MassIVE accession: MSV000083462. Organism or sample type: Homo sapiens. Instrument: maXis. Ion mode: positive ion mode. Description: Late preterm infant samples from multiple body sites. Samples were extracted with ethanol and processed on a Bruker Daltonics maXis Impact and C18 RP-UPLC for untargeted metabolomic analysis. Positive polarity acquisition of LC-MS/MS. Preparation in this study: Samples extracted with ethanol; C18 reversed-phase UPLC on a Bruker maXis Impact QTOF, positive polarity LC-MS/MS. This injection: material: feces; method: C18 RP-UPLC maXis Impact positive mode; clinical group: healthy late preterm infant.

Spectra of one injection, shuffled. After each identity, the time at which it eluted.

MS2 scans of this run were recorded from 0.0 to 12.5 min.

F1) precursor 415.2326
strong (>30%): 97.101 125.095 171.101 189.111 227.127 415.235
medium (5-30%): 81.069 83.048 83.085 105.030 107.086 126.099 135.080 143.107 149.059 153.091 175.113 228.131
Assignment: Composition C21H35O8+; not identified further. (p = 0.94). RT = 4.8 min.
Peak formulas, by exact mass: 81.069 = C6H9+; 83.048 = C5H7O+; 83.085 = C6H11+; 97.101 = C7H13+; 107.086 = C8H11+; 125.095 = C8H13O+; 135.080 = C9H11O+; 143.107 = C8H15O2+; 149.059 = C9H9O2+; 153.091 = C9H13O2+; 171.101 = C9H15O3+; 189.111 = C9H17O4+; 227.127 = C12H19O4+; 415.235 = C21H35O8+ precursor

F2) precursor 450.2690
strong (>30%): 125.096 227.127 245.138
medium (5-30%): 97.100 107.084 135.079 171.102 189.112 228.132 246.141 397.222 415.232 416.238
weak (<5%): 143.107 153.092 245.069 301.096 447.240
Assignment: Tentative composition C21H40NO9+. RT = 4.9 min.
Peak formulas, by exact mass: 97.100 = C7H13+; 107.084 = C8H11+; 125.096 = C8H13O+; 135.079 = C9H11O+; 153.092 = C9H13O2+; 171.102 = C9H15O3+; 189.112 = C9H17O4+; 227.127 = C12H19O4+; 245.138 = C12H21O5+; 397.222 = C21H33O7+; 415.232 = C21H35O8+

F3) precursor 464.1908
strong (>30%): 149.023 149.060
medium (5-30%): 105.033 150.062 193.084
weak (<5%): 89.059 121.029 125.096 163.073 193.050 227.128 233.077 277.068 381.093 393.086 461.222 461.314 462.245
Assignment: C23H30NO9+; most likely C23H26O9 as [M+NH4]+. No structure assigned. Likely class: Benzene and substituted derivatives. (p = 0.96). RT = 5.1 min.
Structure candidates for C23H26O9 [M+NH4]+, most likely first: O=C(OCCOCCOC(=O)c1ccccc1C(=O)OCCOCCO)c1ccccc1 (in silico), p=23%; none of these, p=77%
Peak formulas, by exact mass: 105.033 = C7H5O+; 149.023 = C8H5O3+; 149.060 = C9H9O2+; 193.084 = C11H13O3+

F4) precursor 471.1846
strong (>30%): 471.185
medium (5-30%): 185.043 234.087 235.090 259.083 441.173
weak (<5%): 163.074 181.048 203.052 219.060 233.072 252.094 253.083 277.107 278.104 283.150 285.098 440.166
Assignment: C20H32NaO11+; most likely C20H32O11 as [M+Na]+. No structure assigned. (p = 0.98). RT = 2.8 min.
Structure candidates for C20H32O11 [M+Na]+, most likely first: COc1cc(CCCO)cc(OC)c1OC(CO)COC1OC(CO)C(O)C(O)C1O (in silico), p=16%; COc1cc(OC(CO)COC2OC(CO)C(O)C(O)C2O)c(OC)cc1CCCO, p=8%; none of these, p=76%
Peak formulas, by exact mass: 203.052 = C6H12NaO6+; 259.083 = C11H15O7+; 283.150 = C13H24NaO5+; 285.098 = C13H17O7+; 441.173 = C19H30NaO10+; 471.185 = C20H32NaO11+ precursor

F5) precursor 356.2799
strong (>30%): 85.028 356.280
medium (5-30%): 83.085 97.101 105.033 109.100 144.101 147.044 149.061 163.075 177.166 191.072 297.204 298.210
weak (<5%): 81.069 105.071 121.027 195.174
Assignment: Level 3: CAR 13:1 | C20H37NO4 | [M+H]+. RT = 5.7 min.
Peak formulas, by exact mass: 83.085 = C6H11+; 85.028 = C4H5O2+; 97.101 = C7H13+; 105.033 = C7H5O+; 105.071 = C8H9+; 109.100 = C8H13+; 144.101 = C7H14NO2+; 147.044 = C9H7O2+; 149.061 = C9H9O2+; 163.075 = C10H11O2+; 195.174 = C13H23O+; 297.204 = C17H29O4+; 356.280 = C20H38NO4+ precursor

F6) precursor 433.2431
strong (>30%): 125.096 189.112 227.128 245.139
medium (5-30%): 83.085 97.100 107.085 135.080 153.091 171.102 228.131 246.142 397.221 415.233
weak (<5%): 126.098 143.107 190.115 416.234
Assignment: Tentative composition C21H37O9+. RT = 4.9 min.
Peak formulas, by exact mass: 83.085 = C6H11+; 97.100 = C7H13+; 107.085 = C8H11+; 125.096 = C8H13O+; 135.080 = C9H11O+; 143.107 = C8H15O2+; 153.091 = C9H13O2+; 171.102 = C9H15O3+; 189.112 = C9H17O4+; 227.128 = C12H19O4+; 245.139 = C12H21O5+; 397.221 = C21H33O7+; 415.233 = C21H35O8+

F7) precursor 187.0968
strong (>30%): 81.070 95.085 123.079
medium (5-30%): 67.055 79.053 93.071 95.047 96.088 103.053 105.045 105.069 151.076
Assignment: C9H15O4+; most likely C9H14O4 as [M+H]+. No structure assigned. (p = 0.99). RT = 2.6 min.
Peak formulas, by exact mass: 67.055 = C5H7+; 79.053 = C6H7+; 81.070 = C6H9+; 93.071 = C7H9+; 95.085 = C7H11+; 103.053 = C8H7+; 105.069 = C8H9+; 123.079 = C8H11O+; 151.076 = C9H11O2+

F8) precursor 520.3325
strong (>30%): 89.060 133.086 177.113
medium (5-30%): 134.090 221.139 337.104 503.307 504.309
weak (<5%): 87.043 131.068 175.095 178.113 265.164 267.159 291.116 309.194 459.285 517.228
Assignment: [M+NH4]+ of C22H46O12: undecaethylene glycol, OCCOCCOCCOCCOCCOCCOCCOCCOCCOCCOCCO. (p = 0.93). RT = 3.2 min.
Structure candidates for C22H46O12 [M+NH4]+, most likely first: undecaethylene glycol, OCCOCCOCCOCCOCCOCCOCCOCCOCCOCCOCCO, p=93%; none of these, p=7%
Peak formulas, by exact mass: 87.043 = C4H7O2+; 89.060 = C4H9O2+ (*CCOCCO); 133.086 = C6H13O3+ (*CCOCCOCCO); 177.113 = C8H17O4+ (*CCOCCOCCOCCO); 221.139 = C10H21O5+ (*CCOCCOCCOCCOCCO); 503.307 = C22H47O12+

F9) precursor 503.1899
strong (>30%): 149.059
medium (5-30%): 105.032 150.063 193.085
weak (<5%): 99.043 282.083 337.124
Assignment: C26H31O10+; most likely C26H30O10 as [M+H]+. No structure assigned. Likely class: Benzene and substituted derivatives. (p = 0.98). RT = 6.2 min.
Structure candidates for C26H30O10 [M+H]+, most likely first: O=C(CCC(=O)OCCOCCOC(=O)c1ccccc1)OCCOCCOC(=O)c1ccccc1 (in silico), p=22%; none of these, p=78%
Peak formulas, by exact mass: 105.032 = C7H5O+; 149.059 = C9H9O2+; 193.085 = C11H13O3+

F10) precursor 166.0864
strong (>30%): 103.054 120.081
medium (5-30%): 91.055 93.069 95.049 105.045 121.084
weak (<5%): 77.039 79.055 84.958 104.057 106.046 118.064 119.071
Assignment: Level 2: Phenylalanine | C9H11NO2 | [M+H]+ | NC(Cc1ccccc1)C(=O)O. RT = 0.5 min.
Peak formulas, by exact mass: 79.055 = C6H7+ (*c1ccccc1); 91.055 = C7H7+ benzyl/tropylium; 93.069 = C7H9+ (*Cc1ccccc1); 95.049 = C6H7O+; 103.054 = C8H7+; 118.064 = C8H8N+; 120.081 = C8H10N+ phenylalanine immonium

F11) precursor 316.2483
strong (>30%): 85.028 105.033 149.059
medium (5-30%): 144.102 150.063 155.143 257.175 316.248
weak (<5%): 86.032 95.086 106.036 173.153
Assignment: Lipid: CAR 10:0 (C17H33NO4, [M+H]+). RT = 5.0 min.
Peak formulas, by exact mass: 85.028 = C4H5O2+; 105.033 = C7H5O+; 144.102 = C7H14NO2+; 149.059 = C9H9O2+; 155.143 = C10H19O+; 257.175 = C14H25O4+; 316.248 = C17H34NO4+ precursor

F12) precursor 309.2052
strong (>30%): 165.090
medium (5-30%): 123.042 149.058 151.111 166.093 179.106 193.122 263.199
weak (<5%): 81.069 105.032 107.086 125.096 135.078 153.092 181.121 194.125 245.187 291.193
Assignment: Composition C18H29O4+; not identified further. (p = 1.00). RT = 6.4 min.
Peak formulas, by exact mass: 123.042 = C7H7O2+; 149.058 = C9H9O2+; 151.111 = C10H15O+; 165.090 = C10H13O2+; 179.106 = C11H15O2+; 193.122 = C12H17O2+; 263.199 = C17H27O2+; 291.193 = C18H27O3+

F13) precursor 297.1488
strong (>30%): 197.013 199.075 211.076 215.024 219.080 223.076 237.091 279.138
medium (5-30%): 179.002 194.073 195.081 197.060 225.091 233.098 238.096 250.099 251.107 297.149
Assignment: Composition C19H21O3+; not identified further. (p = 1.00). RT = 3.8 min.
Peak formulas, by exact mass: 195.081 = C14H11O+; 197.060 = C13H9O2+; 199.075 = C13H11O2+; 211.076 = C14H11O2+; 219.080 = C16H11O+; 223.076 = C15H11O2+; 225.091 = C15H13O2+; 233.098 = C17H13O+; 237.091 = C16H13O2+; 251.107 = C17H15O2+; 279.138 = C19H19O2+; 297.149 = C19H21O3+ precursor

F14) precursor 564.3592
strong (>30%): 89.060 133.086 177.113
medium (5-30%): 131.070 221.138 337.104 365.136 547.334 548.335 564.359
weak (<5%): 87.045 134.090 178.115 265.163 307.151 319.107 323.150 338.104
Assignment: [M+NH4]+ of C24H50O13: dodecaethylene glycol, OCCOCCOCCOCCOCCOCCOCCOCCOCCOCCOCCOCCO. (p = 0.94). RT = 3.3 min.
Structure candidates for C24H50O13 [M+NH4]+, most likely first: dodecaethylene glycol, OCCOCCOCCOCCOCCOCCOCCOCCOCCOCCOCCOCCO, p=94%; none of these, p=6%
Peak formulas, by exact mass: 87.045 = C4H7O2+; 89.060 = C4H9O2+ (*CCOCCO); 131.070 = C6H11O3+; 133.086 = C6H13O3+ (*CCOCCOCCO); 177.113 = C8H17O4+ (*CCOCCOCCOCCO); 221.138 = C10H21O5+ (*CCOCCOCCOCCOCCO); 307.151 = C17H23O5+; 547.334 = C24H51O13+; 564.359 = C24H54NO13+ precursor

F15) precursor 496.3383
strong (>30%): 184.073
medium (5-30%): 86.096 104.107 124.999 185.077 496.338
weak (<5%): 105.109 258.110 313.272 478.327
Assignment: lysophosphatidylcholine; LPC 16:0; C24H50NO7P; [M+H]+. RT = 6.5 min.
Peak formulas, by exact mass: 86.096 = C5H12N+; 104.107 = C5H14NO+; 124.999 = C2H6O4P+; 184.073 = C5H15NO4P+; 313.272 = C19H37O3+; 478.327 = C24H49NO6P+; 496.338 = C24H51NO7P+ precursor

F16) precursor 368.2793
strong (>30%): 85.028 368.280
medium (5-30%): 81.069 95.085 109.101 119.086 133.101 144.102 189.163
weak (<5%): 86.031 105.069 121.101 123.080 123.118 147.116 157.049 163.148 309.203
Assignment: Level 3: CAR 14:2 | C21H37NO4 | [M+H]+. RT = 5.6 min.
Peak formulas, by exact mass: 81.069 = C6H9+; 85.028 = C4H5O2+; 95.085 = C7H11+; 109.101 = C8H13+; 119.086 = C9H11+; 133.101 = C10H13+; 144.102 = C7H14NO2+; 147.116 = C11H15+; 163.148 = C12H19+; 189.163 = C14H21+; 368.280 = C21H38NO4+ precursor

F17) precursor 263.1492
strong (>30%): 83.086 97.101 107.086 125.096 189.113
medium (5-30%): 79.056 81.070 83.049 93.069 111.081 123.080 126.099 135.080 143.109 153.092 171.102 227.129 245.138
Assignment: C12H22O6, [M+H]+: MG 9:1;O2 or an isomer (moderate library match). Only the carbons, unsaturation and extra oxygens of the chain are known. RT = 3.4 min.
Peak formulas, by exact mass: 79.056 = C6H7+; 81.070 = C6H9+; 83.049 = C5H7O+; 83.086 = C6H11+; 93.069 = C7H9+; 97.101 = C7H13+; 107.086 = C8H11+; 111.081 = C7H11O+; 125.096 = C8H13O+; 135.080 = C9H11O+; 153.092 = C9H13O2+; 171.102 = C9H15O3+; 189.113 = C9H17O4+; 227.129 = C12H19O4+; 245.138 = C12H21O5+

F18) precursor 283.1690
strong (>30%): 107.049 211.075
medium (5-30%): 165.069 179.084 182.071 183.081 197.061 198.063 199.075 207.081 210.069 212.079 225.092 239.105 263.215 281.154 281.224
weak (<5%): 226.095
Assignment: Tentative composition C19H23O2+. (p = 0.64). RT = 4.1 min.
Peak formulas, by exact mass: 107.049 = C7H7O+; 165.069 = C13H9+; 179.084 = C14H11+; 183.081 = C13H11O+; 197.061 = C13H9O2+; 199.075 = C13H11O2+; 211.075 = C14H11O2+; 225.092 = C15H13O2+; 239.105 = C16H15O2+

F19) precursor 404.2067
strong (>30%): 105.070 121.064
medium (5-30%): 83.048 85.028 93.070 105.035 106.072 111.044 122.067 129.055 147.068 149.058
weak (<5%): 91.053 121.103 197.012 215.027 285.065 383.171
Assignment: C22H30NO6+; most likely C22H26O6 as [M+NH4]+. No structure assigned. (p = 0.94). RT = 5.3 min.
Structure candidates for C22H26O6 [M+NH4]+, most likely first: Cc1ccc(C2OC3COC(c4ccc(C)cc4)OC3C(C(O)CO)O2)cc1, p=47%; Cc1ccc(C2OCC(C(O)C(O)C3COC(c4ccc(C)cc4)O3)O2)cc1, p=9%; Cc1ccccc1C1OC2COC(c3ccccc3C)OC2C(C(O)CO)O1, p=4%; Cc1ccc(C2OCC(C3OC(c4ccc(C)cc4)OC3C(O)CO)O2)cc1, p=3%; none of these, p=37%
Peak formulas, by exact mass: 83.048 = C5H7O+; 85.028 = C4H5O2+; 91.053 = C7H7+; 93.070 = C7H9+; 105.035 = C7H5O+; 105.070 = C8H9+; 111.044 = C6H7O2+; 121.064 = C8H9O+; 129.055 = C6H9O3+

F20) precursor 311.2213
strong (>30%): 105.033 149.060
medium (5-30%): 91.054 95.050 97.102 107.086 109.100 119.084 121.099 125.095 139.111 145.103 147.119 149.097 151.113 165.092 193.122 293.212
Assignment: Tentative composition C18H31O4+. (p = 0.88). RT = 4.9 min.
Peak formulas, by exact mass: 91.054 = C7H7+; 95.050 = C6H7O+; 97.102 = C7H13+; 105.033 = C7H5O+; 107.086 = C8H11+; 109.100 = C8H13+; 119.084 = C9H11+; 125.095 = C8H13O+; 139.111 = C9H15O+; 149.060 = C9H9O2+; 149.097 = C10H13O+; 151.113 = C10H15O+; 165.092 = C10H13O2+; 193.122 = C12H17O2+; 293.212 = C18H29O3+

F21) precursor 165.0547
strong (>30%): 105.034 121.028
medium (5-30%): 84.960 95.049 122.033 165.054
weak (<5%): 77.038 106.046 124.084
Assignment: Composition C9H9O3+; not identified further. (p = 0.99). RT = 5.1 min.
Peak formulas, by exact mass: 95.049 = C6H7O+; 105.034 = C7H5O+; 121.028 = C7H5O2+; 165.054 = C9H9O3+ precursor

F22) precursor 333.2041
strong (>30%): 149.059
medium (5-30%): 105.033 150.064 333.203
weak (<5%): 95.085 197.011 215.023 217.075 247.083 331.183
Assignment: Composition C18H30NaO4+; not identified further. This ion alone may not settle the call. (p = 0.94). RT = 5.9 min.
Peak formulas, by exact mass: 105.033 = C7H5O+; 149.059 = C9H9O2+; 333.203 = C18H30NaO4+ precursor

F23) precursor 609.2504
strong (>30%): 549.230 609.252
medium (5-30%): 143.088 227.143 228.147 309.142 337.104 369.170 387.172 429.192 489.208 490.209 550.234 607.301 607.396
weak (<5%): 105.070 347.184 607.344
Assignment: C28H42NaO13+; most likely C28H42O13 as [M+Na]+. No structure assigned. (p = 0.94). RT = 5.3 min.
Peak formulas, by exact mass: 105.070 = C8H9+; 227.143 = C16H19O+; 369.170 = C20H26NaO5+; 429.192 = C17H33O12+; 549.230 = C26H38NaO11+; 609.252 = C28H42NaO13+ precursor

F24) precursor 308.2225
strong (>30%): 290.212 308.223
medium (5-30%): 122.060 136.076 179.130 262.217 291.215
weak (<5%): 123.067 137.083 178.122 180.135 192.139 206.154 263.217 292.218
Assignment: C18H30NO3+; most likely C18H29NO3 as [M+H]+. No structure assigned. Likely class: Pyridines and derivatives. (p = 1.00). RT = 4.2 min.
Peak formulas, by exact mass: 122.060 = C7H8NO+; 136.076 = C8H10NO+; 192.139 = C12H18NO+; 262.217 = C17H28NO+; 290.212 = C18H28NO2+; 308.223 = C18H30NO3+ precursor
